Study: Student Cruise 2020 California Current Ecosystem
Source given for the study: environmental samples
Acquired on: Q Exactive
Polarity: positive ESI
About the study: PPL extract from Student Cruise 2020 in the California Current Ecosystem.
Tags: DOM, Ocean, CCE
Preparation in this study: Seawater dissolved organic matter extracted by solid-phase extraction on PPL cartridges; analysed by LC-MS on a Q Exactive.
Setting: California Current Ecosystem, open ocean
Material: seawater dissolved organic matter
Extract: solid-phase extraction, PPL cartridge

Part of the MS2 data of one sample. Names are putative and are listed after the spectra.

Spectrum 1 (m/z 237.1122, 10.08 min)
* {209.117, 100} C12H17O3+
* {205.123, 33}
* {111.044, 22} C6H7O2+
* {153.055, 21} C8H9O3+
* {191.106, 19}
* {163.112, 15} C11H15O+
* {181.122, 13} C11H17O2+
* {177.127, 11}
* {121.102, 11} C9H13+
* {107.086, 10} C8H11+
* {159.117, 10} C12H15+
* {237.111, 10} C13H17O4+ precursor
* {125.060, 9} C7H9O2+
* {181.051, 9} C9H9O4+
* {145.102, 8} C11H13+
* {163.039, 8} C9H7O3+
* {83.050, 8} C5H7O+
* {149.096, 7} C10H13O+
* {93.071, 7} C7H9+
* {135.117, 6} C10H15+
* {191.144, 6}
* {135.081, 6} C9H11O+
* {177.092, 6} C11H13O2+
* {131.086, 6} C10H11+
* {95.086, 5} C7H11+
* {219.175, 5}
* {135.044, 5} C8H7O2+
* {119.086, 5} C9H11+
Spectrum 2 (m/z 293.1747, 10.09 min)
* {261.149, 100} C16H21O3+
* {233.154, 95} C15H21O2+
* {225.127, 92} C16H17O+
* {237.111, 66}
* {159.117, 62} C12H15+
* {251.191, 55}
* {187.112, 55} C13H15O+
* {201.128, 54} C14H17O+
* {177.091, 54} C11H13O2+
* {275.201, 53}
* {173.133, 51} C13H17+
* {95.086, 51} C7H11+
* {215.144, 49} C15H19O+
* {191.107, 49} C12H15O2+
* {173.097, 48} C12H13O+
* {201.092, 48}
* {81.071, 47} C6H9+
* {119.086, 44} C9H11+
* {257.153, 44}
* {109.102, 44} C8H13+
* {159.080, 42} C11H11O+
* {219.137, 41}
* {233.117, 40}
* {149.096, 39} C10H13O+
* {145.101, 37} C11H13+
* {121.102, 37} C9H13+
* {107.086, 37} C8H11+
* {105.071, 36} C8H9+
Spectrum 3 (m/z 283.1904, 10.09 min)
* {95.086, 100} C7H11+
* {109.102, 90} C8H13+
* {123.117, 73} C9H15+
* {165.164, 65} C12H21+
* {283.191, 63} C16H27O4+ precursor
* {163.148, 61} C12H19+
* {135.081, 58} C9H11O+
* {107.086, 57} C8H11+
* {205.159, 48} C14H21O+
* {233.154, 47} C15H21O2+
* {121.101, 39} C9H13+
* {209.154, 38} C13H21O2+
* {195.102, 37} C11H15O3+
* {149.096, 36} C10H13O+
* {81.070, 35} C6H9+
* {191.143, 34} C13H19O+
* {153.091, 30} C9H13O2+
* {135.117, 29} C10H15+
* {85.102, 29} C6H13+
* {223.113, 28}
* {251.165, 28} C15H23O3+
* {187.148, 27} C14H19+
* {151.148, 26} C11H19+
* {173.133, 24} C13H17+
* {93.070, 23} C7H9+
* {177.091, 23}
* {139.076, 21} C8H11O2+
* {97.102, 21} C7H13+
Spectrum 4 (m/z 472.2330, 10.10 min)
* {472.235, 100} C26H34NO7+ precursor
* {121.102, 62} C9H13+
* {107.086, 61} C8H11+
* {95.086, 40} C7H11+
* {149.097, 40} C10H13O+
* {93.070, 39} C7H9+
* {133.102, 38} C10H13+
* {119.086, 38} C9H11+
* {422.198, 36} C25H28NO5+
* {109.102, 36} C8H13+
* {109.065, 35} C7H9O+
* {159.117, 33} C12H15+
* {81.071, 31} C6H9+
* {378.208, 30} C24H28NO3+
* {105.070, 30} C8H9+
* {135.081, 30} C9H11O+
* {396.217, 29}
* {440.207, 29} C25H30NO6+
* {147.117, 28} C11H15+
* {173.133, 28} C13H17+
* {423.202, 27}
* {135.117, 27} C10H15+
* {79.055, 26} C6H7+
* {123.081, 26} C8H11O+
* {115.076, 25} C6H11O2+
* {171.116, 25}
* {95.050, 25} C6H7O+
* {161.097, 25} C11H13O+
Spectrum 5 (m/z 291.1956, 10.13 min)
* {291.196, 100} C18H27O3+ precursor
* {249.185, 80} C16H25O2+
* {231.138, 54} C15H19O2+
* {263.164, 53} C16H23O3+
* {259.133, 48}
* {171.117, 34} C13H15+
* {259.169, 32} C17H23O2+
* {217.123, 29} C14H17O2+
* {199.111, 28}
* {157.101, 26} C12H13+
* {89.060, 24}
* {273.185, 24} C18H25O2+
* {231.174, 21}
* {85.102, 20} C6H13+
* {213.128, 20} C15H17O+
* {145.101, 19} C11H13+
* {207.102, 19} C12H15O3+
* {189.127, 19} C13H17O+
* {121.101, 18} C9H13+
* {107.086, 18} C8H11+
* {119.086, 18} C9H11+
* {95.086, 17} C7H11+
* {133.101, 17} C10H13+
* {175.112, 16} C12H15O+
* {203.106, 16}
* {143.085, 16} C11H11+
* {217.159, 15} C15H21O+
* {185.133, 15} C14H17+
Spectrum 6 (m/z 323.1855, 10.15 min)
* {291.159, 100} C17H23O4+
* {263.164, 88} C16H23O3+
* {323.187, 15} C18H27O5+ precursor
* {207.102, 13} C12H15O3+
* {231.138, 3}
* {245.153, 3}
* {171.117, 3}
* {189.091, 3}
* {209.153, 2}
* {273.149, 2}
* {305.176, 2}
* {119.084, 2}
* {149.096, 2}
Spectrum 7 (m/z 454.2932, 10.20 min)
* {263.105, 100}
* {249.089, 49} C10H18O5P+
* {313.274, 45}
* {111.081, 28} C7H11O+
* {143.070, 22} C7H11O3+
* {83.086, 15} C6H11+
* {157.086, 12} C8H13O3+
* {189.112, 12} C9H17O4+
* {175.097, 8} C8H15O4+
* {139.075, 7} C8H11O2+
* {95.086, 6} C7H11+
* {109.102, 6} C8H13+
* {97.065, 6} C6H9O+
* {125.060, 6} C7H9O2+
* {282.279, 5} C18H36NO+
* {79.055, 5} C6H7+
* {107.086, 5} C8H11+
* {129.091, 4} C7H13O2+
* {405.187, 4}
* {135.081, 4}
* {171.117, 4}
* {345.169, 4}
* {93.070, 4}
* {355.191, 4}
* {121.065, 4}
* {109.065, 3}
* {217.063, 3}
* {133.101, 3}
Spectrum 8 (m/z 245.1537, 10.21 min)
* {245.154, 100} C16H21O2+ precursor
* {185.133, 33} C14H17+
* {171.117, 21} C13H15+
* {157.101, 15} C12H13+
* {227.143, 15} C16H19O+
* {185.097, 13} C13H13O+
* {143.086, 11} C11H11+
* {149.096, 10} C10H13O+
* {189.091, 9} C12H13O2+
* {199.148, 8} C15H19+
* {203.107, 8} C13H15O2+
* {135.117, 8} C10H15+
* {145.101, 7} C11H13+
* {217.159, 7} C15H21O+
* {213.127, 6} C15H17O+
* {159.117, 6} C12H15+
* {153.127, 6} C10H17O+
* {187.112, 6} C13H15O+
* {171.080, 6} C12H11O+
* {129.070, 6} C10H9+
* {107.086, 5} C8H11+
* {119.086, 5} C9H11+
* {93.070, 5} C7H9+
* {203.142, 5}
* {161.096, 5} C11H13O+
* {213.090, 5}
* {81.070, 4} C6H9+
* {121.102, 4} C9H13+
Spectrum 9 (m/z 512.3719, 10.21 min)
* {104.107, 100} C5H14NO+
* {512.369, 18} C25H55NO7P+ precursor
* {184.073, 14} C5H15NO4P+
* {86.097, 11} C5H12N+
* {463.232, 8}
* {107.086, 8} C8H11+
* {95.086, 7} C7H11+
* {121.102, 7} C9H13+
* {109.102, 7} C8H13+
* {93.071, 6} C7H9+
* {125.001, 6} C2H6O4P+
* {119.086, 6} C9H11+
* {123.081, 6} C8H11O+
* {105.070, 6} C8H9+
* {133.101, 6} C10H13+
* {183.102, 5} C10H15O3+
* {191.107, 5} C12H15O2+
* {145.102, 5} C11H13+
* {135.081, 5} C9H11O+
* {149.096, 5} C10H13O+
* {81.071, 4} C6H9+
* {445.220, 4}
* {159.118, 4} C12H15+
* {109.065, 4} C7H9O+
* {371.184, 4}
* {147.117, 4}
* {169.102, 4}
* {147.081, 4}
Spectrum 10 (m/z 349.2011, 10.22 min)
* {107.086, 100} C8H11+
* {317.175, 80} C19H25O4+
* {349.202, 58} C20H29O5+ precursor
* {257.154, 58} C17H21O2+
* {119.086, 56} C9H11+
* {271.170, 52} C18H23O2+
* {145.101, 48} C11H13+
* {121.065, 47} C8H9O+
* {95.086, 44} C7H11+
* {121.101, 44} C9H13+
* {187.112, 42} C13H15O+
* {81.071, 42} C6H9+
* {201.128, 42} C14H17O+
* {133.101, 41} C10H13+
* {299.165, 41} C19H23O3+
* {173.132, 41} C13H17+
* {197.133, 40} C15H17+
* {239.143, 39} C17H19O+
* {173.096, 38} C12H13O+
* {109.065, 38} C7H9O+
* {85.102, 37} C6H13+
* {157.101, 37} C12H13+
* {159.117, 37} C12H15+
* {93.070, 36} C7H9+
* {275.165, 36} C17H23O3+
* {229.159, 36} C16H21O+
* {215.144, 36} C15H19O+
* {211.148, 35}
Spectrum 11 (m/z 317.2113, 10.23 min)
* {317.212, 100} C20H29O3+ precursor
* {271.206, 80} C19H27O+
* {109.102, 50} C8H13+
* {285.149, 49}
* {257.154, 48} C17H21O2+
* {299.201, 37} C20H27O2+
* {183.117, 34} C14H15+
* {225.127, 31}
* {235.170, 29} C15H23O2+
* {243.138, 29} C16H19O2+
* {197.133, 24} C15H17+
* {133.101, 23} C10H13+
* {239.143, 23} C17H19O+
* {81.071, 22} C6H9+
* {107.086, 20} C8H11+
* {157.101, 20} C12H13+
* {119.086, 20} C9H11+
* {211.148, 20} C16H19+
* {171.117, 19} C13H15+
* {215.143, 19} C15H19O+
* {95.086, 19} C7H11+
* {121.101, 19} C9H13+
* {169.102, 19} C13H13+
* {145.101, 18} C11H13+
* {149.096, 18} C10H13O+
* {93.070, 17} C7H9+
* {105.070, 17} C8H9+
* {187.113, 17} C13H15O+
Spectrum 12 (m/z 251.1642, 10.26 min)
* {251.164, 100} C15H23O3+ precursor
* {209.154, 49} C13H21O2+
* {153.091, 38} C9H13O2+
* {191.143, 35} C13H19O+
* {205.159, 29} C14H21O+
* {233.154, 28} C15H21O2+
* {177.127, 16} C12H17O+
* {193.122, 13} C12H17O2+
* {177.091, 12} C11H13O2+
* {173.133, 12} C13H17+
* {163.148, 10} C12H19+
* {93.070, 6} C7H9+
* {149.096, 6} C10H13O+
* {135.081, 5} C9H11O+
* {187.148, 5} C14H19+
* {107.086, 5} C8H11+
* {111.081, 5} C7H11O+
* {121.101, 5} C9H13+
* {145.101, 5} C11H13+
* {219.138, 4} C14H19O2+
* {125.096, 4} C8H13O+
* {95.050, 4} C6H7O+
* {131.086, 3} C10H11+
* {175.112, 3} C12H15O+
* {95.086, 3} C7H11+
* {135.117, 3} C10H15+
* {159.117, 3} C12H15+
* {81.071, 3} C6H9+

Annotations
1 (237.1122): Ion formula C13H17O4+; adduct and structure open.
2 (293.1747): Ion formula C17H25O4+; adduct and structure open. (p = 1.00)
3 (283.1904): Likely formula C16H26O4 ([M+H]+, ion C16H27O4+). (p = 0.84)
4 (472.2330): Best ion formula, uncertain: C26H34NO7+.
5 (291.1956): Ion formula C18H27O3+; adduct and structure open.
Possible structures for C18H26O3 [M+H]+ (probability): Inocoterone acetate, CCC1=C2CCC3(C)C(OC(C)=O)CCC3C2CCC1=O, p=0.16; C=C1CCCC2(C)CC3(OCC)OC(=O)C(C)=C3CC12C, p=0.05; C=C1CC23CCC(=O)C(C)(CCC(=O)OC)C2CC1CC3, p=0.03; Ecklonialactone A, CCC1OC(=O)CCCCC=CCC=CC2C1CC1OC12, p=0.03; other, p=0.73
6 (323.1855): Likely formula C18H26O5 ([M+H]+, ion C18H27O5+).
7 (454.2932): Lipid: LPE 16:0 (C21H44NO7P, [M+H]+).
8 (245.1537): Ion formula C16H21O2+; adduct and structure open. (p = 1.00)
9 (512.3719): Likely formula C25H54NO7P ([M+H]+, ion C25H55NO7P+).
Possible structures for C25H54NO7P [M+H]+ (probability): 1-O-(2-methoxyhexadecyl)-glycerol-3-phosphocholine, CCCCCCCCCCCCCCC(COCC(O)COP(=O)([O-])OCC[N+](C)(C)C)OC, p=0.23; other, p=0.77
10 (349.2011): Ion formula C20H29O5+; adduct and structure open.
11 (317.2113): Ion formula C20H29O3+; adduct and structure open. (p = 0.99)
12 (251.1642): Likely formula C15H22O3 ([M+H]+, ion C15H23O3+).
